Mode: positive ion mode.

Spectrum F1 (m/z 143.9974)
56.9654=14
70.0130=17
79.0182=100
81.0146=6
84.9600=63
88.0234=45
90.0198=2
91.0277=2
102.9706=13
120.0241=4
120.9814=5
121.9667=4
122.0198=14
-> Unassigned. RT 0.5 min.

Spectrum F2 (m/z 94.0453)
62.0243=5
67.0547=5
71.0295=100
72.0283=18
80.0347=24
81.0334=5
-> Unassigned. RT 0.5 min.

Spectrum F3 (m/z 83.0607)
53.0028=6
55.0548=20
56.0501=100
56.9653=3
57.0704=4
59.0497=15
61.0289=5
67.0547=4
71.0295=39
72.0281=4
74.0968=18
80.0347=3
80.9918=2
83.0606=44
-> C4H7N2+; most likely C4H6N2 as [M+H]+. No structure assigned. RT 0.6 min.
Candidates for C4H6N2 [M+H]+, with the chance of each: Fomepizole, Cc1cn[nH]c1 (0.32); 4-methylimidazole, Cc1cnc[nH]1 (0.06); other (0.62)
Assigned peaks: 56.0501 = C3H6N+; 83.0606 = precursor

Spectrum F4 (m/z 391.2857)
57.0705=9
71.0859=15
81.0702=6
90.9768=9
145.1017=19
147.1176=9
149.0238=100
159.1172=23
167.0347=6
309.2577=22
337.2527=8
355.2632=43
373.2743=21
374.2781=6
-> Ion formula C24H39O4+; adduct and structure open. RT 0.7 min.
Assigned peaks: 57.0705 = C4H9+; 71.0859 = C5H11+; 81.0702 = C6H9+; 145.1017 = C11H13+; 147.1176 = C11H15+; 149.0238 = C8H5O3+; 159.1172 = C12H15+; 167.0347 = C8H7O4+; 309.2577 = C23H33+; 337.2527 = C24H33O+; 355.2632 = C24H35O2+; 373.2743 = C24H37O3+

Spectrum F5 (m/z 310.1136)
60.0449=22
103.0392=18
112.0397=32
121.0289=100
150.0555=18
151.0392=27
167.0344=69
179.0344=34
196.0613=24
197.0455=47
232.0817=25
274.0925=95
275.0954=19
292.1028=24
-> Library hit: N-acetylneuraminate; C11H19NO9; [M+H]+; CC(O)=NC1C(O)CC(O)(C(=O)O)OC1C(O)C(O)CO. Could also be Aceneuramic acid (CC(=O)NC(C(O)CC(=O)C(=O)O)C(O)C(O)C(O)CO). Belongs to Organic oxygen compounds / Organooxygen compounds. RT 0.8 min.
Assigned peaks: 60.0449 = C2H6NO+; 103.0392 = C4H7O3+; 112.0397 = C5H6NO2+; 121.0289 = C7H5O2+; 150.0555 = C8H8NO2+; 151.0392 = C8H7O3+; 167.0344 = C8H7O4+; 179.0344 = C9H7O4+; 196.0613 = C9H10NO4+; 197.0455 = C9H9O5+; 232.0817 = C9H14NO6+; 274.0925 = C11H16NO7+; 292.1028 = C11H18NO8+

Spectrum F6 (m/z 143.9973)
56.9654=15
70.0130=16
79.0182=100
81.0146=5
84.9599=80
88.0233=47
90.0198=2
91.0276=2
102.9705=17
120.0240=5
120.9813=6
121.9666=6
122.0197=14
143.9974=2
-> Unknown. RT 0.8 min.

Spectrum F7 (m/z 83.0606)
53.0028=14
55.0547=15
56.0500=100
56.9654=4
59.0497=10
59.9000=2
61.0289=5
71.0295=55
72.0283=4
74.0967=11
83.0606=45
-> C4H7N2+; most likely C4H6N2 as [M+H]+. No structure assigned. RT 0.9 min.
Candidates for C4H6N2 [M+H]+, with the chance of each: Fomepizole, Cc1cn[nH]c1 (0.31); 4-methylimidazole, Cc1cnc[nH]1 (0.06); other (0.63)
Assigned peaks: 56.0500 = C3H6N+; 83.0606 = precursor

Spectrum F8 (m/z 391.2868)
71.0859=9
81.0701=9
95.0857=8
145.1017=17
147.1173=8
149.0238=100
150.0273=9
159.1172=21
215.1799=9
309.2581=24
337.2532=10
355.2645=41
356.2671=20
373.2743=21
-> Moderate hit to 12-Ketolithocholic acid, CC(CCC(=O)O)C1CCC2C3CCC4CC(O)CCC4(C)C3CC(=O)C12C; C24H38O4 as [M+H]+. The formula is firmer than the structure. (Steroids and steroid derivatives). RT 1.0 min.
Assigned peaks: 81.0701 = C6H9+; 95.0857 = C7H11+; 145.1017 = C11H13+; 147.1173 = C11H15+; 149.0238 = C8H5O3+; 159.1172 = C12H15+; 215.1799 = C16H23+; 309.2581 = C23H33+; 337.2532 = C24H33O+; 355.2645 = C24H35O2+; 373.2743 = C24H37O3+

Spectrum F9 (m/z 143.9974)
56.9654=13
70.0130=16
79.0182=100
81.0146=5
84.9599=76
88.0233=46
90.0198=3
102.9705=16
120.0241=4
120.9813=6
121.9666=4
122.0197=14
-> No confident match or formula. RT 1.0 min.

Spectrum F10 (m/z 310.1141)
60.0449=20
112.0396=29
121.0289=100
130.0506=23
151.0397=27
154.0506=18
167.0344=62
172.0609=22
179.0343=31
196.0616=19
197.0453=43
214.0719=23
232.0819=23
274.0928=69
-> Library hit: N-acetylneuraminate; C11H19NO9; [M+H]+; CC(O)=NC1C(O)CC(O)(C(=O)O)OC1C(O)C(O)CO. Alternative with the same formula: Aceneuramic acid (CC(=O)NC(C(O)CC(=O)C(=O)O)C(O)C(O)C(O)CO). (Organic oxygen compounds > Organooxygen compounds). RT 1.0 min.
Assigned peaks: 60.0449 = C2H6NO+; 112.0396 = C5H6NO2+; 121.0289 = C7H5O2+; 130.0506 = C5H8NO3+; 151.0397 = C8H7O3+; 154.0506 = C7H8NO3+; 167.0344 = C8H7O4+; 172.0609 = C7H10NO4+; 179.0343 = C9H7O4+; 196.0616 = C9H10NO4+; 197.0453 = C9H9O5+; 214.0719 = C9H12NO5+; 232.0819 = C9H14NO6+; 274.0928 = C11H16NO7+

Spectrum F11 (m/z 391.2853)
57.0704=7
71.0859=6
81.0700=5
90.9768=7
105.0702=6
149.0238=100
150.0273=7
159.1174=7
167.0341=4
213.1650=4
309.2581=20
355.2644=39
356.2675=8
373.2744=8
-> Ion formula C24H39O4+; adduct and structure open. Likely class: Steroids and steroid derivatives. RT 1.1 min.
Assigned peaks: 57.0704 = C4H9+; 71.0859 = C5H11+; 81.0700 = C6H9+; 105.0702 = C8H9+; 149.0238 = C8H5O3+; 159.1174 = C12H15+; 167.0341 = C8H7O4+; 213.1650 = C16H21+; 309.2581 = C23H33+; 355.2644 = C24H35O2+; 373.2744 = C24H37O3+

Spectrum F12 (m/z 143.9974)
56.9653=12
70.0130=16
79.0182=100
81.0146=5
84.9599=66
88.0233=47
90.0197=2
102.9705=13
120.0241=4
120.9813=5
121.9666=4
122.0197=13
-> No annotation. RT 1.2 min.

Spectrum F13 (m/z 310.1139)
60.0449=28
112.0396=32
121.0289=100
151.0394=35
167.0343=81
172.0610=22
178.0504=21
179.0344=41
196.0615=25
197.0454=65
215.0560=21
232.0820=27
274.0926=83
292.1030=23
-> N-acetylneuraminate, C11H19NO9, [M+H]+, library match (level 2). SMILES CC(O)=NC1C(O)CC(O)(C(=O)O)OC1C(O)C(O)CO Could also be Aceneuramic acid (CC(=O)NC(C(O)CC(=O)C(=O)O)C(O)C(O)C(O)CO). (Organooxygen compounds). RT 1.2 min.
Assigned peaks: 60.0449 = C2H6NO+; 112.0396 = C5H6NO2+; 121.0289 = C7H5O2+; 151.0394 = C8H7O3+; 167.0343 = C8H7O4+; 172.0610 = C7H10NO4+; 178.0504 = C9H8NO3+; 179.0344 = C9H7O4+; 196.0615 = C9H10NO4+; 197.0454 = C9H9O5+; 215.0560 = C9H11O6+; 232.0820 = C9H14NO6+; 274.0926 = C11H16NO7+; 292.1030 = C11H18NO8+

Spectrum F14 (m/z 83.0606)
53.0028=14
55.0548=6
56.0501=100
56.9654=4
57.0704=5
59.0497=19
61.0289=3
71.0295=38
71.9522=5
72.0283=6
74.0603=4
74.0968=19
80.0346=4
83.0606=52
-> C4H7N2+; most likely C4H6N2 as [M+H]+. No structure assigned. RT 1.3 min.
Candidates for C4H6N2 [M+H]+, with the chance of each: Fomepizole, Cc1cn[nH]c1 (0.31); 4-methylimidazole, Cc1cnc[nH]1 (0.06); other (0.63)
Assigned peaks: 56.0501 = C3H6N+; 83.0606 = precursor

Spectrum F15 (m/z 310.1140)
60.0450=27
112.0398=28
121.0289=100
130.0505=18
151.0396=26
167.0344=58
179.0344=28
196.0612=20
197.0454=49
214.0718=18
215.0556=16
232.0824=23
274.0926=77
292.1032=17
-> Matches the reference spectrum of N-acetylneuraminate. Formula C11H19NO9, ion [M+H]+, structure CC(O)=NC1C(O)CC(O)(C(=O)O)OC1C(O)C(O)CO. The spectrum does not separate it from Aceneuramic acid (CC(=O)NC(C(O)CC(=O)C(=O)O)C(O)C(O)C(O)CO). (Organic oxygen compounds / Organooxygen compounds). RT 1.4 min.
Assigned peaks: 60.0450 = C2H6NO+; 112.0398 = C5H6NO2+; 121.0289 = C7H5O2+; 130.0505 = C5H8NO3+; 151.0396 = C8H7O3+; 167.0344 = C8H7O4+; 179.0344 = C9H7O4+; 196.0612 = C9H10NO4+; 197.0454 = C9H9O5+; 214.0718 = C9H12NO5+; 215.0556 = C9H11O6+; 232.0824 = C9H14NO6+; 274.0926 = C11H16NO7+; 292.1032 = C11H18NO8+

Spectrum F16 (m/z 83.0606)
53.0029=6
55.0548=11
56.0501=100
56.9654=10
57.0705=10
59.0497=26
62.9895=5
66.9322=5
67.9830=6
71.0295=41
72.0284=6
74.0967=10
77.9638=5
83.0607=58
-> C4H7N2+; most likely C4H6N2 as [M+H]+. No structure assigned. RT 1.4 min.
Candidates for C4H6N2 [M+H]+, with the chance of each: Fomepizole, Cc1cn[nH]c1 (0.31); 4-methylimidazole, Cc1cnc[nH]1 (0.06); other (0.63)
Assigned peaks: 56.0501 = C3H6N+; 83.0607 = precursor

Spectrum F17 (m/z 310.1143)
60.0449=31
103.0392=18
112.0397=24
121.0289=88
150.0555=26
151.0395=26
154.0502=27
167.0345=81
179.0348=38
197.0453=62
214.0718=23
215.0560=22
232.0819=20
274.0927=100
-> [M+H]+, C11H19NO9, CC(O)=NC1C(O)CC(O)(C(=O)O)OC1C(O)C(O)CO, N-acetylneuraminate [level 2] Alternative with the same formula: Aceneuramic acid (CC(=O)NC(C(O)CC(=O)C(=O)O)C(O)C(O)C(O)CO). Class: Organic oxygen compounds > Organooxygen compounds. RT 1.6 min.
Assigned peaks: 60.0449 = C2H6NO+; 103.0392 = C4H7O3+; 112.0397 = C5H6NO2+; 121.0289 = C7H5O2+; 150.0555 = C8H8NO2+; 151.0395 = C8H7O3+; 154.0502 = C7H8NO3+; 167.0345 = C8H7O4+; 179.0348 = C9H7O4+; 197.0453 = C9H9O5+; 214.0718 = C9H12NO5+; 215.0560 = C9H11O6+; 232.0819 = C9H14NO6+; 274.0927 = C11H16NO7+

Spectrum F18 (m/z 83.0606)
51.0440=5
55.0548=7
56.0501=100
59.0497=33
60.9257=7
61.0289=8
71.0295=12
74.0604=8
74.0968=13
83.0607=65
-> C4H7N2+; most likely C4H6N2 as [M+H]+. No structure assigned. RT 1.6 min.
Candidates for C4H6N2 [M+H]+, with the chance of each: Fomepizole, Cc1cn[nH]c1 (0.31); 4-methylimidazole, Cc1cnc[nH]1 (0.06); other (0.63)
Assigned peaks: 56.0501 = C3H6N+; 83.0607 = precursor

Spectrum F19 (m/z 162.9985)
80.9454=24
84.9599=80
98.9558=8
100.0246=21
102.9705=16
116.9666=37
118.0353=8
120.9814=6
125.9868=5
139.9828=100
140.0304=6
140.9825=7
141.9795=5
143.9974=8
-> No annotation. RT 1.6 min.

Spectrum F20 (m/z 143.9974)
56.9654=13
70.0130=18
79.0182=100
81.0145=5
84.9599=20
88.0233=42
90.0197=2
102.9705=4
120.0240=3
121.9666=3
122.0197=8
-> Not annotated. RT 1.7 min.

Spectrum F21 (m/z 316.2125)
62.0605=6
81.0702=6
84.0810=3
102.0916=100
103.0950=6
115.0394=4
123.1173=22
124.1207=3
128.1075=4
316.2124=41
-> C16H30NO5+; most likely C16H29NO5 as [M+H]+. No structure assigned. Likely class: Fatty Acyls. RT 1.7 min.
Candidates for C16H29NO5 [M+H]+, with the chance of each: COC(=O)CCC(=O)OCCN1C(C)(C)CC(O)CC1(C)C (0.11); CC1(C)CC(OC(=O)CCCC(=O)O)CC(C)(C)N1CCO (in silico) (0.03); COC(=O)CCC(=O)OC1CC(C)(C)N(CCO)C(C)(C)C1 (in silico) (0.03); other (0.83)
Assigned peaks: 62.0605 = C2H8NO+; 81.0702 = C6H9+; 102.0916 = C5H12NO+; 115.0394 = C5H7O3+; 123.1173 = C9H15+; 316.2124 = precursor

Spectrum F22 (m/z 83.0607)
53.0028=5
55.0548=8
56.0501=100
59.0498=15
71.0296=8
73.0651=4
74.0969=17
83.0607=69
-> C4H7N2+; most likely C4H6N2 as [M+H]+. No structure assigned. RT 1.8 min.
Candidates for C4H6N2 [M+H]+, with the chance of each: Fomepizole, Cc1cn[nH]c1 (0.31); 4-methylimidazole, Cc1cnc[nH]1 (0.06); other (0.63)
Assigned peaks: 56.0501 = C3H6N+; 83.0607 = precursor

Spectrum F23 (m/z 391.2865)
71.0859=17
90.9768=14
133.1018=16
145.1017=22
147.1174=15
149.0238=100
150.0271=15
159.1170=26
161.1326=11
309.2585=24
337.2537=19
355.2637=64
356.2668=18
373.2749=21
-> Ion formula C24H39O4+; adduct and structure open. Likely class: Steroids and steroid derivatives. RT 1.8 min.
Assigned peaks: 71.0859 = C5H11+; 133.1018 = C10H13+; 145.1017 = C11H13+; 147.1174 = C11H15+; 149.0238 = C8H5O3+; 159.1170 = C12H15+; 161.1326 = C12H17+; 309.2585 = C23H33+; 337.2537 = C24H33O+; 355.2637 = C24H35O2+; 373.2749 = C24H37O3+

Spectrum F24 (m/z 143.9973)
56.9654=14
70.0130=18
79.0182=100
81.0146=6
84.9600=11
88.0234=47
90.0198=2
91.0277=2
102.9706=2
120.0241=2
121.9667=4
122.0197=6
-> No confident match or formula. RT 1.9 min.

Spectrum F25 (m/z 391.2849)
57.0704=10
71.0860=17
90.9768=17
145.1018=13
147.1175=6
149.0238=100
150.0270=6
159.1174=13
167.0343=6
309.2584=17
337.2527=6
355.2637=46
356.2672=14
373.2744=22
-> Ion formula C24H39O4+; adduct and structure open. Likely class: Steroids and steroid derivatives. RT 2.0 min.
Assigned peaks: 57.0704 = C4H9+; 71.0860 = C5H11+; 145.1018 = C11H13+; 147.1175 = C11H15+; 149.0238 = C8H5O3+; 159.1174 = C12H15+; 167.0343 = C8H7O4+; 309.2584 = C23H33+; 337.2527 = C24H33O+; 355.2637 = C24H35O2+; 373.2744 = C24H37O3+

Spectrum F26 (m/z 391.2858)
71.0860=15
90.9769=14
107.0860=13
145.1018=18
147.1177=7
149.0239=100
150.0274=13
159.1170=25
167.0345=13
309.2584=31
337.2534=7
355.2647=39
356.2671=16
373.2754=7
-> Ion formula C24H39O4+; adduct and structure open. Likely class: Steroids and steroid derivatives. RT 2.2 min.
Assigned peaks: 71.0860 = C5H11+; 107.0860 = C8H11+; 145.1018 = C11H13+; 147.1177 = C11H15+; 149.0239 = C8H5O3+; 159.1170 = C12H15+; 167.0345 = C8H7O4+; 309.2584 = C23H33+; 337.2534 = C24H33O+; 355.2647 = C24H35O2+; 373.2754 = C24H37O3+

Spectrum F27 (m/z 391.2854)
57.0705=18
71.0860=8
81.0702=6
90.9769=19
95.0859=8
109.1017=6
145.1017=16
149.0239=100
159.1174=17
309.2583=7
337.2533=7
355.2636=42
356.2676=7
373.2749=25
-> Ion formula C24H39O4+; adduct and structure open. Likely class: Steroids and steroid derivatives. RT 2.4 min.
Assigned peaks: 57.0705 = C4H9+; 71.0860 = C5H11+; 81.0702 = C6H9+; 95.0859 = C7H11+; 109.1017 = C8H13+; 145.1017 = C11H13+; 149.0239 = C8H5O3+; 159.1174 = C12H15+; 309.2583 = C23H33+; 337.2533 = C24H33O+; 355.2636 = C24H35O2+; 373.2749 = C24H37O3+

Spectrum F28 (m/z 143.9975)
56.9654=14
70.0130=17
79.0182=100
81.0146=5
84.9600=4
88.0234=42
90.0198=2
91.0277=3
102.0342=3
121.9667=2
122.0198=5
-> No confident match or formula. RT 2.6 min.

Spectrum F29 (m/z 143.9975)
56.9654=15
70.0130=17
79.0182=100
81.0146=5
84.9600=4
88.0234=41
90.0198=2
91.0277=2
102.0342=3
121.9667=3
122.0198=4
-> Unknown. RT 2.8 min.

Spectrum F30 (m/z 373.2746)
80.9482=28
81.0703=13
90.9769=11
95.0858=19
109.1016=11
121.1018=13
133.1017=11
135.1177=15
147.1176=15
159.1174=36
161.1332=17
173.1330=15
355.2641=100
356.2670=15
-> Ion formula C24H37O3+; adduct and structure open. Likely class: Steroids and steroid derivatives. RT 2.8 min.
Assigned peaks: 81.0703 = C6H9+; 95.0858 = C7H11+; 109.1016 = C8H13+; 121.1018 = C9H13+; 133.1017 = C10H13+; 135.1177 = C10H15+; 147.1176 = C11H15+; 159.1174 = C12H15+; 161.1332 = C12H17+; 173.1330 = C13H17+; 355.2641 = C24H35O2+

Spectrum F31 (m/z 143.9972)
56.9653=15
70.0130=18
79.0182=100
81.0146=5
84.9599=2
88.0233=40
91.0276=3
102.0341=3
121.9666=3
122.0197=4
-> No annotation. RT 3.3 min.

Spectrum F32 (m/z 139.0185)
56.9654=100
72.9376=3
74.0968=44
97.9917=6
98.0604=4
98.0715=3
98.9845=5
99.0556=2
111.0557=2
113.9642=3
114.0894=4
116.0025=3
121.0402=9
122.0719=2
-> No confident match or formula. RT 3.4 min.

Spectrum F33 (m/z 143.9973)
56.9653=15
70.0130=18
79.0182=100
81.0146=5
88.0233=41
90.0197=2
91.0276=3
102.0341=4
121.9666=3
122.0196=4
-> Unknown. RT 3.4 min.

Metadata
Organism or sample type: Mus musculus
Instrument: Q-Exactive
Study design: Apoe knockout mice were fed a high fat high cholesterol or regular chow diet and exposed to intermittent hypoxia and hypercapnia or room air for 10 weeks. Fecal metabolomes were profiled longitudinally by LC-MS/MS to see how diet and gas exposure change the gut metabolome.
Material: feces
Genotype: Apoe knockout
Project: ApoEKO IHC mousegut
